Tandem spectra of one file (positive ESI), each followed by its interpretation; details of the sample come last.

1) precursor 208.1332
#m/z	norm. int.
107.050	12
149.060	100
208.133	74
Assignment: The ion is C12H18NO2+. Estimated probability 0.99. RT = 0.6 min.
Peak formulas, by exact mass: 107.050 C7H7O+; 149.060 C9H9O2+; 208.133 C12H18NO2+ (precursor)

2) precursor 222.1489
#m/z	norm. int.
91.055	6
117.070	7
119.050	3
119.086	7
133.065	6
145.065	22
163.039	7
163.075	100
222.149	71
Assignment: The ion is C13H20NO2+. Estimated probability 1.00. RT = 0.6 min.
Peak formulas, by exact mass: 91.055 C7H7+; 117.070 C9H9+; 119.086 C9H11+; 133.065 C9H9O+; 145.065 C10H9O+; 163.075 C10H11O2+; 222.149 C13H20NO2+ (precursor)

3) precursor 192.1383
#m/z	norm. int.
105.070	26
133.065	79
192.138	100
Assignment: The ion is C12H18NO+. Estimated probability 1.00. RT = 0.6 min.
Peak formulas, by exact mass: 105.070 C8H9+; 133.065 C9H9O+; 192.138 C12H18NO+ (precursor)
Candidates for C12H18NO [M]+, with the chance of each: (4-acetylphenyl)methyl-trimethylazanium, CC(=O)c1ccc(C[N+](C)(C)C)cc1, p=0.46; trimethyl-(2-oxo-3-phenylpropyl)azanium, C[N+](C)(C)CC(=O)Cc1ccccc1, p=0.06; trimethyl-(2-oxo-1-phenylpropyl)azanium, CC(=O)C(c1ccccc1)[N+](C)(C)C, p=0.05; something else, p=0.43

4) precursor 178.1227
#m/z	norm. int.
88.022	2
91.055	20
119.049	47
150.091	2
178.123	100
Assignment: The ion is C11H16NO+. Estimated probability 1.00. RT = 1.1 min.
Peak formulas, by exact mass: 91.055 C7H7+; 119.049 C8H7O+; 150.091 C9H12NO+; 178.123 C11H16NO+ (precursor)
Candidates for C11H16NO [M]+, with the chance of each: [(E)-2-(4-hydroxyphenyl)ethenyl]-trimethylazanium, C[N+](C)(C)C=Cc1ccc(O)cc1, p=0.12; trimethyl(phenacyl)azanium, C[N+](C)(C)CC(=O)c1ccccc1, p=0.10; trimethyl-(4-methylbenzoyl)azanium, Cc1ccc(C(=O)[N+](C)(C)C)cc1, p=0.06; (2-formylphenyl)methyl-trimethylazanium, C[N+](C)(C)Cc1ccccc1C=O, p=0.05; something else, p=0.67

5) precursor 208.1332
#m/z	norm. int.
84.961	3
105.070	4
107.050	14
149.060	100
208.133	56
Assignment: The ion is C12H18NO2+. Estimated probability 1.00. RT = 1.5 min.
Peak formulas, by exact mass: 107.050 C7H7O+; 149.060 C9H9O2+; 208.133 C12H18NO2+ (precursor)

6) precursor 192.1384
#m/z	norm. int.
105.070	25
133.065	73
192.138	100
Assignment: The ion is C12H18NO+. Estimated probability 1.00. RT = 1.8 min.
Peak formulas, by exact mass: 105.070 C8H9+; 133.065 C9H9O+; 192.138 C12H18NO+ (precursor)
Candidates for C12H18NO [M]+, with the chance of each: trimethyl-[2-(4-methylphenyl)-2-oxoethyl]azanium, Cc1ccc(C(=O)C[N+](C)(C)C)cc1, p=0.39; something else, p=0.61

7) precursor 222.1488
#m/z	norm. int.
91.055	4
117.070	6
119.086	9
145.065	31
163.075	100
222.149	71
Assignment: The ion is C13H20NO2+. Estimated probability 1.00. RT = 2.4 min.
Peak formulas, by exact mass: 117.070 C9H9+; 119.086 C9H11+; 145.065 C10H9O+; 163.075 C10H11O2+; 222.149 C13H20NO2+ (precursor)

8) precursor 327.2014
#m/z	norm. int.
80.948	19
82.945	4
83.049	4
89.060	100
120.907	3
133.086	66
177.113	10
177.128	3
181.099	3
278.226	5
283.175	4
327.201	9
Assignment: [M+H]+ of C14H30O8: heptaethylene glycol, OCCOCCOCCOCCOCCOCCOCCO. Likely class: Organooxygen compounds. Estimated probability 0.96. RT = 3.3 min.
Peak formulas, by exact mass: 83.049 C5H7O+; 89.060 C4H9O2+ (*CCOCCO); 133.086 C6H13O3+ (*CCOCCOCCO); 177.113 C8H17O4+ (*CCOCCOCCOCCO); 327.201 C14H31O8+ (precursor)
Candidates for C14H30O8 [M+H]+, with the chance of each: heptaethylene glycol, OCCOCCOCCOCCOCCOCCOCCO, p=0.96; something else, p=0.04

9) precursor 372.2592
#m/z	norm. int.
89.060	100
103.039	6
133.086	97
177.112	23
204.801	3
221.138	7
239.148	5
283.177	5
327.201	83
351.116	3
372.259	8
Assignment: Likely formula C16H34O8 ([M+NH4]+, ion C16H38NO8+). Likely class: Organooxygen compounds. Estimated probability 0.95. RT = 3.3 min.
Peak formulas, by exact mass: 89.060 C4H9O2+; 103.039 C4H7O3+; 133.086 C6H13O3+; 177.112 C8H17O4+; 283.177 C12H27O7+; 327.201 C14H31O8+; 372.259 C16H38NO8+ (precursor)
Candidates for C16H34O8 [M+NH4]+, with the chance of each: CCOCCOCCOCCOCCOCCOCCOCCO, p=0.20; something else, p=0.80

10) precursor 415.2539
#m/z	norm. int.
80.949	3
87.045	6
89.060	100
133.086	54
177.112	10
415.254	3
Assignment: [M+H]+ of C18H38O10: Nonaethylene glycol, OCCOCCOCCOCCOCCOCCOCCOCCOCCO. Likely class: Organooxygen compounds. Estimated probability 0.92. RT = 3.9 min.
Peak formulas, by exact mass: 87.045 C4H7O2+; 89.060 C4H9O2+ (*CCOCCO); 133.086 C6H13O3+ (*CCOCCOCCO); 177.112 C8H17O4+ (*CCOCCOCCOCCO); 415.254 C18H39O10+ (precursor)
Candidates for C18H38O10 [M+H]+, with the chance of each: Nonaethylene glycol, OCCOCCOCCOCCOCCOCCOCCOCCOCCO, p=0.92; something else, p=0.08

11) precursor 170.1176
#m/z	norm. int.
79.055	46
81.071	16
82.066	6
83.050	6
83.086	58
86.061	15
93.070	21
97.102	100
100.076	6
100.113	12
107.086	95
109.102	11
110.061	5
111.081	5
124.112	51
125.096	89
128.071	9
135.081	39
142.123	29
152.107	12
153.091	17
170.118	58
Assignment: The ion is C9H16NO2+. Estimated probability 1.00. RT = 3.9 min.
Peak formulas, by exact mass: 79.055 C6H7+; 81.071 C6H9+; 82.066 C5H8N+; 83.050 C5H7O+; 83.086 C6H11+; 86.061 C4H8NO+; 93.070 C7H9+; 97.102 C7H13+; 100.076 C5H10NO+; 100.113 C6H14N+; 107.086 C8H11+; 109.102 C8H13+; 110.061 C6H8NO+; 111.081 C7H11O+; 124.112 C8H14N+; 125.096 C8H13O+; 128.071 C6H10NO2+; 135.081 C9H11O+; 142.123 C8H16NO+; 152.107 C9H14NO+; 153.091 C9H13O2+; 170.118 C9H16NO2+ (precursor)

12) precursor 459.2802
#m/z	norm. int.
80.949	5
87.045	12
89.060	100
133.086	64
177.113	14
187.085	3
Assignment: [M+H]+ of C20H42O11: decaethylene glycol, OCCOCCOCCOCCOCCOCCOCCOCCOCCOCCO. Estimated probability 0.91. RT = 4.1 min.
Peak formulas, by exact mass: 87.045 C4H7O2+; 89.060 C4H9O2+ (*CCOCCO); 133.086 C6H13O3+ (*CCOCCOCCO); 177.113 C8H17O4+ (*CCOCCOCCOCCO)
Candidates for C20H42O11 [M+H]+, with the chance of each: decaethylene glycol, OCCOCCOCCOCCOCCOCCOCCOCCOCCOCCO, p=0.91; something else, p=0.09

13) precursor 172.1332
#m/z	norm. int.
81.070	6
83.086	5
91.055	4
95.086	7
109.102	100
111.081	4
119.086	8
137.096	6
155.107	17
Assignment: Likely formula C9H14O2 ([M+NH4]+, ion C9H18NO2+). Estimated probability 0.83. RT = 4.2 min.
Peak formulas, by exact mass: 81.070 C6H9+; 83.086 C6H11+; 95.086 C7H11+; 109.102 C8H13+; 111.081 C7H11O+; 119.086 C9H11+; 137.096 C9H13O+; 155.107 C9H15O2+

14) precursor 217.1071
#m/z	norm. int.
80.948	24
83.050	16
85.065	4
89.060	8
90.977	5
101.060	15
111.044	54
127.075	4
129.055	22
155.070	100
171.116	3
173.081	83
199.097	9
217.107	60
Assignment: The ion is C10H17O5+. Estimated probability 0.99. RT = 4.5 min.
Peak formulas, by exact mass: 83.050 C5H7O+; 89.060 C4H9O2+; 101.060 C5H9O2+; 111.044 C6H7O2+; 129.055 C6H9O3+; 155.070 C8H11O3+; 173.081 C8H13O4+; 199.097 C10H15O4+; 217.107 C10H17O5+ (precursor)

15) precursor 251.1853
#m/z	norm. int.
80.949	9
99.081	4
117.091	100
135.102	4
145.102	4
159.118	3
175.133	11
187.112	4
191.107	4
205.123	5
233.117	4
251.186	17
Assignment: Likely formula C12H26O5 ([M+H]+, ion C12H27O5+). Likely class: Organooxygen compounds. Estimated probability 0.95. RT = 4.6 min.
Peak formulas, by exact mass: 117.091 C6H13O2+; 175.133 C9H19O3+; 251.186 C12H27O5+ (precursor)
Candidates for C12H26O5 [M+H]+, with the chance of each: CC(O)COCC(C)OC(C)COCC(C)O, p=0.29; Tetrapropylene glycol, CC(O)COC(C)COC(C)COC(C)CO, p=0.18; CC(O)COC(C)COCC(C)OCC(C)O, p=0.17; 1-[2-[2-(2-hydroxypropoxy)propoxy]propoxy]propan-2-ol, CC(O)COCC(C)OCC(C)OCC(C)O, p=0.09; 3-[3-[3-(3-hydroxypropoxy)propoxy]propoxy]propan-1-ol, OCCCOCCCOCCCOCCCO, p=0.09; something else, p=0.18

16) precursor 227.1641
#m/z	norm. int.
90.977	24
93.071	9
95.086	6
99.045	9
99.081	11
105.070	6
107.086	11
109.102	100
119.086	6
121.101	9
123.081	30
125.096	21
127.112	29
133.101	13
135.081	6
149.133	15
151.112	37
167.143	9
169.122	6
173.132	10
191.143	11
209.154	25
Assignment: Likely formula C13H22O3 ([M+H]+, ion C13H23O3+). Estimated probability 0.90. RT = 4.8 min.
Peak formulas, by exact mass: 93.071 C7H9+; 95.086 C7H11+; 99.045 C5H7O2+; 99.081 C6H11O+; 105.070 C8H9+; 107.086 C8H11+; 109.102 C8H13+; 119.086 C9H11+; 121.101 C9H13+; 123.081 C8H11O+; 125.096 C8H13O+; 127.112 C8H15O+; 133.101 C10H13+; 149.133 C11H17+; 151.112 C10H15O+; 167.143 C11H19O+; 169.122 C10H17O2+; 173.132 C13H17+; 191.143 C13H19O+; 209.154 C13H21O2+
Candidates for C13H22O3 [M+H]+, with the chance of each: 6,6-dimethyl-2,5,10-undecanetrione, CC(=O)CCCC(C)(C)C(=O)CCC(C)=O, p=0.19; something else, p=0.81

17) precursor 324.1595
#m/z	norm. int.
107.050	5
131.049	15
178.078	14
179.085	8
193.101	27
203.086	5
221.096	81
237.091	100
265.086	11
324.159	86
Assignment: The ion is C20H22NO3+. Estimated probability 1.00. RT = 5.0 min.
Peak formulas, by exact mass: 107.050 C7H7O+; 131.049 C9H7O+; 178.078 C14H10+•; 193.101 C15H13+; 203.086 C16H11+; 221.096 C16H13O+; 237.091 C16H13O2+; 265.086 C17H13O3+; 324.159 C20H22NO3+ (precursor)

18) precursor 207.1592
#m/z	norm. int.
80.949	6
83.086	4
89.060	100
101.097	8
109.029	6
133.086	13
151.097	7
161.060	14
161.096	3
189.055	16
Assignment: [M+H]+ of C10H22O4: Triethylene glycol monobutyl ether, CCCCOCCOCCOCCO. Estimated probability 0.94. RT = 5.2 min.
Peak formulas, by exact mass: 83.086 C6H11+; 89.060 C4H9O2+ (*CCOCCO); 101.097 C6H13O+ (*CCOCCCC); 133.086 C6H13O3+ (*CCOCCOCCO); 151.097 C6H15O4+ (*OCCOCCOCCO)
Candidates for C10H22O4 [M+H]+, with the chance of each: Triethylene glycol monobutyl ether, CCCCOCCOCCOCCO, p=0.94; something else, p=0.06

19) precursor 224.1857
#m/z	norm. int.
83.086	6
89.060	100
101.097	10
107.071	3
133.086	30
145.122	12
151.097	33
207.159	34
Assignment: [M+NH4]+ of C10H22O4: Triethylene glycol monobutyl ether, CCCCOCCOCCOCCO. Likely class: Organooxygen compounds. Estimated probability 0.96. RT = 5.3 min.
Peak formulas, by exact mass: 83.086 C6H11+; 89.060 C4H9O2+ (*CCOCCO); 101.097 C6H13O+ (*CCOCCCC); 145.122 C8H17O2+ (*CCOCCOCCCC); 151.097 C6H15O4+ (*OCCOCCOCCO); 207.159 C10H23O4+
Candidates for C10H22O4 [M+NH4]+, with the chance of each: Triethylene glycol monobutyl ether, CCCCOCCOCCOCCO, p=0.96; something else, p=0.04

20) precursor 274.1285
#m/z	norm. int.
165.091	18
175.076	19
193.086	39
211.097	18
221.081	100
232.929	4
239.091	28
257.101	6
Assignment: The ion is C12H20NO6+. Estimated probability 1.00. RT = 5.3 min.
Peak formulas, by exact mass: 165.091 C10H13O2+; 175.076 C11H11O2+; 193.086 C11H13O3+; 211.097 C11H15O4+; 221.081 C12H13O4+; 239.091 C12H15O5+

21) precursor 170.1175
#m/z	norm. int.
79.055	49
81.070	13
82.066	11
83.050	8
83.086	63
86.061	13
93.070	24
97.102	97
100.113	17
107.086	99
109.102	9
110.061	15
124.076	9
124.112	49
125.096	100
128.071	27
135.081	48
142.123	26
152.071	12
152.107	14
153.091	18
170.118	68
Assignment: The ion is C9H16NO2+. May be an in-source fragment. Estimated probability 1.00. RT = 5.5 min.
Peak formulas, by exact mass: 79.055 C6H7+; 81.070 C6H9+; 82.066 C5H8N+; 83.050 C5H7O+; 83.086 C6H11+; 86.061 C4H8NO+; 93.070 C7H9+; 97.102 C7H13+; 100.113 C6H14N+; 107.086 C8H11+; 109.102 C8H13+; 110.061 C6H8NO+; 124.076 C7H10NO+; 124.112 C8H14N+; 125.096 C8H13O+; 128.071 C6H10NO2+; 135.081 C9H11O+; 142.123 C8H16NO+; 152.107 C9H14NO+; 153.091 C9H13O2+; 170.118 C9H16NO2+ (precursor)

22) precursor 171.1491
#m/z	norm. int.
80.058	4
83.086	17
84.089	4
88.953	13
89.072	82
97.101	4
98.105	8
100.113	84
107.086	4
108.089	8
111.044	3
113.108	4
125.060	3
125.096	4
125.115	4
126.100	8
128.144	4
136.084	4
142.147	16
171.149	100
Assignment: Likely formula C9H18N2O ([M+H]+, ion C9H19N2O+). Estimated probability 0.95. RT = 5.6 min.
Peak formulas, by exact mass: 83.086 C6H11+; 89.072 C3H9N2O+; 97.101 C7H13+; 100.113 C6H14N+; 107.086 C8H11+; 113.108 C6H13N2+; 125.096 C8H13O+; 128.144 C8H18N+; 171.149 C9H19N2O+ (precursor)

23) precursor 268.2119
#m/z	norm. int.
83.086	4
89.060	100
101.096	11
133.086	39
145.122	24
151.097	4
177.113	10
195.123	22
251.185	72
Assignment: [M+NH4]+ of C12H26O5: Tetraethyleneglycol monobutyl ether, CCCCOCCOCCOCCOCCO. Estimated probability 0.92. RT = 5.6 min.
Peak formulas, by exact mass: 89.060 C4H9O2+ (*CCOCCO); 101.096 C6H13O+ (*CCOCCCC); 133.086 C6H13O3+ (*CCOCCOCCO); 145.122 C8H17O2+ (*CCOCCOCCCC); 195.123 C8H19O5+ (*OCCOCCOCCOCCO); 251.185 C12H27O5+
Candidates for C12H26O5 [M+NH4]+, with the chance of each: Tetraethyleneglycol monobutyl ether, CCCCOCCOCCOCCOCCO, p=0.92; something else, p=0.08

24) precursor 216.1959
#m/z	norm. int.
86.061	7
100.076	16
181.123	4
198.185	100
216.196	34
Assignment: Likely formula C12H25NO2 ([M+H]+, ion C12H26NO2+). Estimated probability 0.98. RT = 5.7 min.
Peak formulas, by exact mass: 86.061 C4H8NO+; 100.076 C5H10NO+; 198.185 C12H24NO+; 216.196 C12H26NO2+ (precursor)

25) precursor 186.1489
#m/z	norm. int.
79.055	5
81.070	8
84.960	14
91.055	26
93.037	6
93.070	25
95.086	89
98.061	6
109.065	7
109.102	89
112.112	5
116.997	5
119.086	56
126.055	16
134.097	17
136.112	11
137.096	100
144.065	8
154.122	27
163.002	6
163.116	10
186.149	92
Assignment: The ion is C10H20NO2+. Estimated probability 1.00. RT = 5.8 min.
Peak formulas, by exact mass: 79.055 C6H7+; 81.070 C6H9+; 91.055 C7H7+; 93.070 C7H9+; 95.086 C7H11+; 98.061 C5H8NO+; 109.065 C7H9O+; 109.102 C8H13+; 112.112 C7H14N+; 119.086 C9H11+; 134.097 C9H12N+; 136.112 C9H14N+; 137.096 C9H13O+; 154.122 C9H16NO+; 186.149 C10H20NO2+ (precursor)

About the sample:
Acquired on: Q Exactive
Study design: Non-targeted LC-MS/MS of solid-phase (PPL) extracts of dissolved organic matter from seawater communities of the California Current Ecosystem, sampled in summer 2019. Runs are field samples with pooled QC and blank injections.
This injection: run type: blank
Data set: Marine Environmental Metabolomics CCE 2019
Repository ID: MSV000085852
